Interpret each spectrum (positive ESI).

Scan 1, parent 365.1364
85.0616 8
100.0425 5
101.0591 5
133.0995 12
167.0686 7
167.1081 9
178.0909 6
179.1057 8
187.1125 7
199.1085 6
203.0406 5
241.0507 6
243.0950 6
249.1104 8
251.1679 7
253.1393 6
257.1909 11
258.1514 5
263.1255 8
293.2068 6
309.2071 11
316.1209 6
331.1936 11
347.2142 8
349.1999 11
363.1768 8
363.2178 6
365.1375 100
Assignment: Not annotated. Retention time: 3.6 min.

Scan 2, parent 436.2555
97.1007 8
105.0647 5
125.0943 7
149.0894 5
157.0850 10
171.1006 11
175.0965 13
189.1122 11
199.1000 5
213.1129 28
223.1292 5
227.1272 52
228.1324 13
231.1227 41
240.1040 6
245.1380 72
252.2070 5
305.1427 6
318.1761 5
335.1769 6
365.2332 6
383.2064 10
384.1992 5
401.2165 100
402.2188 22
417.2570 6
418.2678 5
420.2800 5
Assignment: Main product ions: 401.2165 C20H33O8+, 245.1380 C12H21O5+, 231.1227 C11H19O5+, 227.1272 C12H19O4+. Ion formula C20H38NO9+; adduct and structure open. Likely class: Glycerolipids. Confidence 0.99. Retention time: 4.2 min.

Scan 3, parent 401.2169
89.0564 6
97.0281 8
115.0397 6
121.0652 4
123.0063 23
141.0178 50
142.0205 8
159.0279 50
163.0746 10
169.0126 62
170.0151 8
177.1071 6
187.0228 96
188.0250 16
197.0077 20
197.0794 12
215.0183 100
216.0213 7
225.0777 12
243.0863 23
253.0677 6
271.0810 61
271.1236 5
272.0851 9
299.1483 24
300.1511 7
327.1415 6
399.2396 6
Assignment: Fragments: 215.0183 C8H7O7+, 187.0228 C7H7O6+, 169.0126 C7H5O5+. C20H33O8+; most likely C20H32O8 as [M+H]+. No structure assigned. Confidence 0.95. Retention time: 6.4 min.

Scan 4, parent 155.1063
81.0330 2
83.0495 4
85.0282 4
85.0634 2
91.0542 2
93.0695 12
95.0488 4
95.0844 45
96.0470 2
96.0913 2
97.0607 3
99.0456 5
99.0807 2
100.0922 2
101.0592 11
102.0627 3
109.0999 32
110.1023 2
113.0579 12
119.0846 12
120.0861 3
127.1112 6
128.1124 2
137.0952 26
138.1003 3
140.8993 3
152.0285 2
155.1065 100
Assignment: Ion formula C9H15O2+; adduct and structure open. Likely class: Lactones. Confidence 1.00. Retention time: 3.6 min.

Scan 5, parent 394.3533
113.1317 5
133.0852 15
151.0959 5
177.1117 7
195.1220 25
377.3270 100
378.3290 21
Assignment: C21H48NO5+; most likely C21H44O5 as [M+NH4]+. No structure assigned. Likely class: Organooxygen compounds. Confidence 0.98. Retention time: 6.7 min.
Possible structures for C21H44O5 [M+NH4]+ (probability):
- 2-[2-[2-(2-tridecoxyethoxy)ethoxy]ethoxy]ethanol, CCCCCCCCCCCCCOCCOCCOCCOCCO 24%
- 2-[2-[2-[2-(11-methyldodecoxy)ethoxy]ethoxy]ethoxy]ethanol, CC(C)CCCCCCCCCCOCCOCCOCCOCCO 10%
- CCCCCCCCCC(C)CCOCCOCCOCCOCCO (in silico) 3%
- something else 63%

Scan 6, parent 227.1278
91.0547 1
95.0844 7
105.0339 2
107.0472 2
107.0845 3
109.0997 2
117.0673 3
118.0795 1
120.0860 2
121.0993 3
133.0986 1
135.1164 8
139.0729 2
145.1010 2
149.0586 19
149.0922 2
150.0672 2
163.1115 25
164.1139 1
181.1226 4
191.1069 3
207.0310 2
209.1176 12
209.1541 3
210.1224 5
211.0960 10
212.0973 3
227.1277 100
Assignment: Fragment formulas: 163.1115 C11H15O+, 149.0586 C9H9O2+. C12H19O4+; most likely C12H18O4 as [M+H]+. No structure assigned. Confidence 0.87. Retention time: 3.7 min.

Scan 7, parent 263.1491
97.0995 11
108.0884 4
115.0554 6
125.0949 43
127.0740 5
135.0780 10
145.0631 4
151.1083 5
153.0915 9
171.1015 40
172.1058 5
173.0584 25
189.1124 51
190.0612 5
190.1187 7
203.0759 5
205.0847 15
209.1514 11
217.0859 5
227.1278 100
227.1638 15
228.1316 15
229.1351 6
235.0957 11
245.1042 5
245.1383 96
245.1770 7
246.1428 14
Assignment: Ion formula C12H23O6+; adduct and structure open. This ion alone may not settle the call. Confidence 0.92. Retention time: 3.1 min.

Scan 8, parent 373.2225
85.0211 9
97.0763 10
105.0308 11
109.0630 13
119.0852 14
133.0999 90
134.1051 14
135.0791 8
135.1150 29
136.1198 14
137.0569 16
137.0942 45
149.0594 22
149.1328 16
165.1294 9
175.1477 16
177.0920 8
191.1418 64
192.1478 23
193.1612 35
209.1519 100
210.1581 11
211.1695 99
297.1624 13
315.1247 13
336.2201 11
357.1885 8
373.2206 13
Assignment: Assigned ions: 211.1695 C13H23O2+, 209.1519 C13H21O2+. C19H33O7+; most likely C19H32O7 as [M+H]+. No structure assigned. Confidence 0.95. Retention time: 3.0 min.

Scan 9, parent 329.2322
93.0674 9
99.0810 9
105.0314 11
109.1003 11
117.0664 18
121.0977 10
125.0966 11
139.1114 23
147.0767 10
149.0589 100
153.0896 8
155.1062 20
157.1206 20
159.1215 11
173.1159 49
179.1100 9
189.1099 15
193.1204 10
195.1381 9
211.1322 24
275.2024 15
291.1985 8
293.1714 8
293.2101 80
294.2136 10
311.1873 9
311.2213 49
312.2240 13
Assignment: Main product ions: 311.2213 C18H31O4+, 293.2101 C18H29O3+, 211.1322 C12H19O3+, 173.1159 C9H17O3+, 149.0589 C9H9O2+, 139.1114 C9H15O+. Ion formula C18H33O5+; adduct and structure open. Confidence 0.98. Retention time: 4.5 min.

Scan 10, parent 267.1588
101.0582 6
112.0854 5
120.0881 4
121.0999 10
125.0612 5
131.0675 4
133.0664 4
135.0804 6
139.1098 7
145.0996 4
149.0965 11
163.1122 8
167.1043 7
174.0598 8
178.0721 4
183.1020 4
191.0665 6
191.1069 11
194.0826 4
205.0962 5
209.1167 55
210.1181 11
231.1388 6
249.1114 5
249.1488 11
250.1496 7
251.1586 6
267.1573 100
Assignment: Ion formula C15H23O4+; adduct and structure open. Confidence 0.98. Retention time: 3.1 min.
Possible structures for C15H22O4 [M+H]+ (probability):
- C=C(C)C1CC2OC2(C)C(=O)C12COC(C)(C)OC2 9%
- C=C(C)C1CC(=O)C2(C)OCC13COC(C)(C)OC23 4%
- something else 87%

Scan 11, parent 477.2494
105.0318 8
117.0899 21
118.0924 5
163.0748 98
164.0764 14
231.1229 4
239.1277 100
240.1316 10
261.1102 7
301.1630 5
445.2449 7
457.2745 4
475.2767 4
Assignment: Ion formula C26H37O8+; adduct and structure open. Likely class: Benzene and substituted derivatives. Confidence 0.99. Retention time: 4.2 min.

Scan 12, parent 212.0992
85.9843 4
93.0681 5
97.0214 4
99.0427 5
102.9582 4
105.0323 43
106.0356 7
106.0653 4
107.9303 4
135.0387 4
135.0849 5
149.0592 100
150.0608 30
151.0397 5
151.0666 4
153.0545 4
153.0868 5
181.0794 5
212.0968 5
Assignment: Not annotated. Retention time: 1.6 min.

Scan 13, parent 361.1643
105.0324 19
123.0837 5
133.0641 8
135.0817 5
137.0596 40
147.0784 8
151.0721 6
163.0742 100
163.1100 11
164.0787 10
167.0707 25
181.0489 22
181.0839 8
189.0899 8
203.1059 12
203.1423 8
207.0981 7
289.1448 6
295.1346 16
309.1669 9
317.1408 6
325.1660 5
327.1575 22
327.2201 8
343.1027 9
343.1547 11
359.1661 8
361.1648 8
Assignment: Ion formula C20H25O6+; adduct and structure open. Confidence 0.98. Retention time: 3.0 min.

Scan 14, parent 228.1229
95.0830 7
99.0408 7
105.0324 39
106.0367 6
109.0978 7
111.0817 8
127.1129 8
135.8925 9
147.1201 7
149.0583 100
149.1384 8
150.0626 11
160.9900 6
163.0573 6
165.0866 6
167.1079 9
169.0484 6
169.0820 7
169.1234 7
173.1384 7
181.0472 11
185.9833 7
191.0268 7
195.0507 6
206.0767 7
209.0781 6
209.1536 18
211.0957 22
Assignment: Ion formula C11H18NO4+; adduct and structure open. Confidence 0.97. Retention time: 1.0 min.
Possible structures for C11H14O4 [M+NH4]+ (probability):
- 2-(2-Hydroxyethoxy)ethyl benzoate, O=C(OCCOCCO)c1ccccc1 20%
- something else 80%

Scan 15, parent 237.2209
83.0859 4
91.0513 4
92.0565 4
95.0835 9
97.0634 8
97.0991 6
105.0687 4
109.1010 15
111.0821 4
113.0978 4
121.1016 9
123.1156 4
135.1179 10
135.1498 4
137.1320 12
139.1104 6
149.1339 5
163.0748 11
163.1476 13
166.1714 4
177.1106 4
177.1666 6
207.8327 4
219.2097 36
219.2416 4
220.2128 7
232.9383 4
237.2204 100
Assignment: Peaks explained: 219.2097 C16H27+, 163.1476 C12H19+, 139.1104 C9H15O+, 137.1320 C10H17+, 121.1016 C9H13+, 109.1010 C8H13+. Ion formula C16H29O+; adduct and structure open. Confidence 1.00. Retention time: 7.3 min.
Possible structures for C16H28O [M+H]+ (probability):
- Ambroxide, CC1(C)CCCC2(C)C1CCC1(C)OCCC12 23%
- Isobornyl cyclohexanol, CC1C2CC(CC2C2CCCC(O)C2)C1(C)C 8%
- something else 69%

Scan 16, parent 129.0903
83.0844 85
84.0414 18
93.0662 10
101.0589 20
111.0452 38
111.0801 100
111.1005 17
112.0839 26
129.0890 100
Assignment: Fragments: 111.0801 C7H11O+, 101.0589 C5H9O2+, 83.0844 C6H11+. Ion formula C7H13O2+; adduct and structure open. Confidence 0.92. Retention time: 2.2 min.
Possible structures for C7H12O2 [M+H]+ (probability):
- CC1CCC(=O)OC1C 13%
- 5-propyloxolan-2-one, CCCC1CCC(=O)O1 5%
- something else 82%

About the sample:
Species: Homo sapiens
Mass spectrometer: maXis
Preparation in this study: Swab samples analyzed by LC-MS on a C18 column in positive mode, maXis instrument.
Method: C18 column, positive mode, maXis
Material: skin swab, chest
Title: Surferbiome London
Repository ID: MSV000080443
